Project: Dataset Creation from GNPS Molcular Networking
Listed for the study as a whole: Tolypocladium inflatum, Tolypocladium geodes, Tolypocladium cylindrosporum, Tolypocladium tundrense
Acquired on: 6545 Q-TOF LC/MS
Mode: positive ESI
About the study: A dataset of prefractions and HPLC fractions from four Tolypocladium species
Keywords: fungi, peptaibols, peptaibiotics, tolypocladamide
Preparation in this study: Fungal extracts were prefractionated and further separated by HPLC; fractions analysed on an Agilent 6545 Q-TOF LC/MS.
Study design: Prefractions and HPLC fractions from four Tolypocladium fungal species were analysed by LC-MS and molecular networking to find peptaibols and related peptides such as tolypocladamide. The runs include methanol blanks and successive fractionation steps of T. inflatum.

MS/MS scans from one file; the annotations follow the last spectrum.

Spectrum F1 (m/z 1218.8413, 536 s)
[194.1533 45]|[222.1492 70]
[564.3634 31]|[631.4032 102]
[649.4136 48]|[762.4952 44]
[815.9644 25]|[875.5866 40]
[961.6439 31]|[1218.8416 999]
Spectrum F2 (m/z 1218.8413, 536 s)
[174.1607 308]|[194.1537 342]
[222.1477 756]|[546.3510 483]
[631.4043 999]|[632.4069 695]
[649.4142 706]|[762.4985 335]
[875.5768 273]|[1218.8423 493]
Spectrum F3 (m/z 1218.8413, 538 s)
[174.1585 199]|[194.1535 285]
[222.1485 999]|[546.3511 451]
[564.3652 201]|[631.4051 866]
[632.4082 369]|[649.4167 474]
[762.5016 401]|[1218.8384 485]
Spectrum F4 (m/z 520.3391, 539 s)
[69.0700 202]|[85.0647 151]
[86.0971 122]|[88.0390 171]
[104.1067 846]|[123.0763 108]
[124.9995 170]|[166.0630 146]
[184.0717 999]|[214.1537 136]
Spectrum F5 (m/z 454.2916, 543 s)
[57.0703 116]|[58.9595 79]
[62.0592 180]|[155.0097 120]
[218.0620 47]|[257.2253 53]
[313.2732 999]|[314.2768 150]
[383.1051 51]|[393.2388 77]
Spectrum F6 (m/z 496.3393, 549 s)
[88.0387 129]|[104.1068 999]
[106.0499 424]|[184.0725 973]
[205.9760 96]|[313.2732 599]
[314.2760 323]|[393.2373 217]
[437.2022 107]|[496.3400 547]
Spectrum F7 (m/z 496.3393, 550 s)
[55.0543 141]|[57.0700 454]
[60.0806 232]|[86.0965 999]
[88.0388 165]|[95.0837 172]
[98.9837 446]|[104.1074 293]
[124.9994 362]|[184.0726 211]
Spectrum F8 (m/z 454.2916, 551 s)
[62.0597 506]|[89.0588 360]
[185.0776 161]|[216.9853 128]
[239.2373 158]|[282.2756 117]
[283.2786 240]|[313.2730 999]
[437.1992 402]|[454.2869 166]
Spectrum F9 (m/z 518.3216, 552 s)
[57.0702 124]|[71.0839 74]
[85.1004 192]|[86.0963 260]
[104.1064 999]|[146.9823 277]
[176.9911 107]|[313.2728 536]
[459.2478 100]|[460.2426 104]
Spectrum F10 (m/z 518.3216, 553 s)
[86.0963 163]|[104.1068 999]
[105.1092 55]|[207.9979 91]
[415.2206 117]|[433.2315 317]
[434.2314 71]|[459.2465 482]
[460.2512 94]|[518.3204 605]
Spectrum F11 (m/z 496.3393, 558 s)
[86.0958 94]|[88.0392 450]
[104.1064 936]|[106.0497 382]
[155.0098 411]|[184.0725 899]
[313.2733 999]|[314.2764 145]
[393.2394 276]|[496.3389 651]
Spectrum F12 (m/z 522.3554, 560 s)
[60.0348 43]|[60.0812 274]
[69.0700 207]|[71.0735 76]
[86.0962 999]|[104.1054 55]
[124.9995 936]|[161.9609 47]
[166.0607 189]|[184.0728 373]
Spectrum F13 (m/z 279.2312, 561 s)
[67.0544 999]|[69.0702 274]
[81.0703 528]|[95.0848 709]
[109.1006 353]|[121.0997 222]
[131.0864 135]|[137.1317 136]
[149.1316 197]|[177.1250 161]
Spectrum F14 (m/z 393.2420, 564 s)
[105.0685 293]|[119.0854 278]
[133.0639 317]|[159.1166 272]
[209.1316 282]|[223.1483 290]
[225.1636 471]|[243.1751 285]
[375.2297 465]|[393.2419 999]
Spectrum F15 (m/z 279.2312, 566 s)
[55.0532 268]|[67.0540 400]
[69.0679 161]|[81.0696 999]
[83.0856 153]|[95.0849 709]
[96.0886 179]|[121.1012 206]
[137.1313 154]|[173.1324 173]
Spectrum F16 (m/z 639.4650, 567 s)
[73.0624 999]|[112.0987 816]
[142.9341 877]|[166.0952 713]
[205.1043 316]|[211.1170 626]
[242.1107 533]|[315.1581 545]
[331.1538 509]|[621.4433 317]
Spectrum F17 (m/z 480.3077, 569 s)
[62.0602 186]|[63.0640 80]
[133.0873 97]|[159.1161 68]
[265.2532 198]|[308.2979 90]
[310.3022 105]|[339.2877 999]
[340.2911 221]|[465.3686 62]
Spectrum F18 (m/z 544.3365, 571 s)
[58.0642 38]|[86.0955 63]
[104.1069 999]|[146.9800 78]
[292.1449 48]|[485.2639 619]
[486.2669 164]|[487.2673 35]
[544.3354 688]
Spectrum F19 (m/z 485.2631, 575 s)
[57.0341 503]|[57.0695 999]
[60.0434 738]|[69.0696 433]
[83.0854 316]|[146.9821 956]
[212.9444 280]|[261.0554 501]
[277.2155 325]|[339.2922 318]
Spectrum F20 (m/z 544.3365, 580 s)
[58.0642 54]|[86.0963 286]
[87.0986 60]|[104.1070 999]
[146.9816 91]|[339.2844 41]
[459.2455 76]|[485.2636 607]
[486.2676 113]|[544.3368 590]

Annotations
F1 (1218.8413): Formula C62H111N11O13, ion [M+H]+. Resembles Leucinostatin A (CCC(=O)CC(O)CC(C)CC(NC(=O)C1CC(C)CN1C(=O)C=CC(C)CC)C(=O)NC(C(=O)NC(C)(C)C(=O)NC(CC(C)C)C(=O)NC(CC(C)C)C(=O)NC(C)(C)C(=O)NC(C)(C)C(=O)NCCC(=O)NC(C)CN(C)C)C(O)C(C)C) but not peak for peak; possibly an isomer. Class: Organic acids and derivatives / Peptidomimetics.
Assigned peaks: 194.1533 = C12H20NO+ | 222.1492 = C13H20NO2+ | 1218.8416 = precursor
F2 (1218.8413): Leucinostatin A, C62H111N11O13, [M+H]+, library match (level 2). SMILES CCC(=O)CC(O)CC(C)CC(NC(=O)C1CC(C)CN1C(=O)C=CC(C)CC)C(=O)NC(C(=O)NC(C)(C)C(=O)NC(CC(C)C)C(=O)NC(CC(C)C)C(=O)NC(C)(C)C(=O)NC(C)(C)C(=O)NCCC(=O)NC(C)CN(C)C)C(O)C(C)C No standard was run, so an isomer is possible. Belongs to Organic acids and derivatives / Peptidomimetics.
Assigned peaks: 174.1607 = C8H20N3O+ | 194.1537 = C12H20NO+ | 222.1477 = C13H20NO2+ | 1218.8423 = precursor
F3 (1218.8413): [M+H]+ of C62H111N11O13. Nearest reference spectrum Leucinostatin A, CCC(=O)CC(O)CC(C)CC(NC(=O)C1CC(C)CN1C(=O)C=CC(C)CC)C(=O)NC(C(=O)NC(C)(C)C(=O)NC(CC(C)C)C(=O)NC(CC(C)C)C(=O)NC(C)(C)C(=O)NC(C)(C)C(=O)NCCC(=O)NC(C)CN(C)C)C(O)C(C)C; the fit is partial, so an isomer is as likely. Compound class: Organic acids and derivatives > Peptidomimetics.
Assigned peaks: 194.1535 = C12H20NO+ | 222.1485 = C13H20NO2+ | 1218.8384 = precursor
F4 (520.3391): LPC 18:2, C26H50NO7P, [M+H]+; lysophosphatidylcholine by its class-specific fragments.
Assigned peaks: 69.0700 = C5H9+ | 85.0647 = C5H9O+ | 86.0971 = C5H12N+ | 88.0390 = C3H6NO2+ | 104.1067 = C5H14NO+ | 124.9995 = C2H6O4P+ | 166.0630 = C5H13NO3P+ | 184.0717 = C9H12O4+•
F5 (454.2916): [M+H]+ of LPE 16:0, C21H44NO7P (rule-based lipid annotation). The spectrum gives chain length, not branching or attachment site.
Assigned peaks: 57.0703 = C4H9+ | 62.0592 = C2H8NO+ | 155.0097 = C3H8O5P+ | 257.2253 = C19H29+ (C2H16NO7P lost) | 313.2732 = C19H37O3+ (C2H8NO4P lost) | 393.2388 = C19H38O6P+ (C2H7NO lost)
F6 (496.3393): lysophosphatidylcholine; LPC 16:0; C24H50NO7P; [M+H]+.
Assigned peaks: 88.0387 = C3H6NO2+ | 104.1068 = C5H14NO+ | 106.0499 = C3H8NO3+ | 184.0725 = C5H15NO4P+ | 313.2732 = C19H37O3+ (C5H14NO4P lost) | 393.2373 = C19H38O6P+ (C5H13NO lost) | 496.3400 = precursor
F7 (496.3393): The ion is C24H51NO7P+. Likely class: Glycerophospholipids.
Assigned peaks: 55.0543 = C4H7+ | 57.0700 = C4H9+ | 60.0806 = C3H10N+ | 86.0965 = C5H12N+ | 88.0388 = C3H6NO2+ | 98.9837 = H4O4P+ | 104.1074 = C5H14NO+ | 124.9994 = C2H6O4P+ | 184.0726 = C5H15NO4P+
F8 (454.2916): LPE 16:0, C21H44NO7P, [M+H]+; lysophosphatidylethanolamine by its class-specific fragments.
Assigned peaks: 62.0597 = C2H8NO+ | 89.0588 = C4H9O2+ | 239.2373 = C16H31O+ | 313.2730 = C19H37O3+ (C2H8NO4P lost) | 454.2869 = precursor
F9 (518.3216): Tentative: LPC 16:0 (C24H50NO7P, [M+Na]+). Belongs to lysophosphatidylcholine.
Assigned peaks: 57.0702 = C4H9+ | 85.1004 = C6H13+ | 86.0963 = C5H12N+ | 104.1064 = C5H14NO+ | 146.9823 = C2H5NaO4P+ | 176.9911 = C3H7NaO5P+ | 313.2728 = C19H37O3+ | 459.2478 = C21H41NaO7P+ (C3H9N lost)
F10 (518.3216): C24H50NO7P, [M+Na]+: LPC 16:0 or an isomer (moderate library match). Compound class: lysophosphatidylcholine.
Assigned peaks: 86.0963 = C5H12N+ | 104.1068 = C5H14NO+ | 415.2206 = C19H37NaO6P+ (C5H13NO lost) | 459.2465 = C21H41NaO7P+ (C3H9N lost) | 518.3204 = precursor
F11 (496.3393): [M+H]+ of LPC 16:0, C24H50NO7P (rule-based lipid annotation).
Assigned peaks: 86.0958 = C5H12N+ | 88.0392 = C3H6NO2+ | 104.1064 = C5H14NO+ | 106.0497 = C3H8NO3+ | 155.0098 = C3H8O5P+ | 184.0725 = C5H15NO4P+ | 313.2733 = C19H37O3+ (C5H14NO4P lost) | 393.2394 = C19H38O6P+ (C5H13NO lost) | 496.3389 = precursor
F12 (522.3554): Level 3: LPC 18:1 | C26H52NO7P | [M+H]+.
Assigned peaks: 60.0812 = C3H10N+ | 69.0700 = C5H9+ | 86.0962 = C5H12N+ | 124.9995 = C2H6O4P+ | 184.0728 = C5H15NO4P+
F13 (279.2312): The ion is C18H31O2+. Likely class: Fatty Acyls.
Assigned peaks: 67.0544 = C5H7+ | 69.0702 = C5H9+ | 81.0703 = C6H9+ (C12H22O2 lost) | 95.0848 = C7H11+ (C11H20O2 lost) | 109.1006 = C8H13+ (C10H18O2 lost) | 137.1317 = C10H17+ (C8H14O2 lost) | 149.1316 = C11H17+ (C7H14O2 lost)
F14 (393.2420): Best ion formula, uncertain: C26H33O3+.
Assigned peaks: 119.0854 = C9H11+ | 133.0639 = C9H9O+ | 159.1166 = C12H15+ | 209.1316 = C16H17+ (C10H16O3 lost) | 223.1483 = C17H19+ (C9H14O3 lost) | 225.1636 = C17H21+ (C9H12O3 lost) | 243.1751 = C17H23O+ (C9H10O2 lost) | 375.2297 = C26H31O2+ (H2O lost) | 393.2419 = precursor
F15 (279.2312): The ion is C18H31O2+. Likely class: Fatty Acyls.
Assigned peaks: 55.0532 = C4H7+ | 67.0540 = C5H7+ | 81.0696 = C6H9+ (C12H22O2 lost) | 83.0856 = C6H11+ (C12H20O2 lost) | 95.0849 = C7H11+ (C11H20O2 lost) | 121.1012 = C9H13+ (C9H18O2 lost) | 137.1313 = C10H17+ (C8H14O2 lost)
F16 (639.4650): Unassigned.
F17 (480.3077): Level 3: LPE 18:1 | C23H46NO7P | [M+H]+.
Assigned peaks: 62.0602 = C2H8NO+ | 159.1161 = C12H15+ | 265.2532 = C18H33O+ | 339.2877 = C21H39O3+ (C2H8NO4P lost)
F18 (544.3365): Ion C26H52NNaO7P+, likely [M+Na]+ of C26H52NO7P; structure open. Likely class: Glycerophospholipids.
Assigned peaks: 86.0955 = C5H12N+ | 104.1069 = C5H14NO+ | 485.2639 = C23H43NaO7P+ (C3H9N lost) | 544.3354 = precursor
F19 (485.2631): The ion is C23H43NaO7P+. This ion alone may not settle the call.
Assigned peaks: 57.0341 = C3H5O+ | 57.0695 = C4H9+ | 69.0696 = C5H9+ | 83.0854 = C6H11+ | 146.9821 = C2H5NaO4P+ | 277.2155 = C18H29O2+
F20 (544.3365): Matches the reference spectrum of LPC 18:1: C26H52NO7P, ion [M+Na]+. Compound class: lysophosphatidylcholine.
Assigned peaks: 86.0963 = C5H12N+ | 104.1070 = C5H14NO+ | 146.9816 = C2H5NaO4P+ | 339.2844 = C19H40NaO3+ | 485.2636 = C23H43NaO7P+ (C3H9N lost) | 544.3368 = precursor
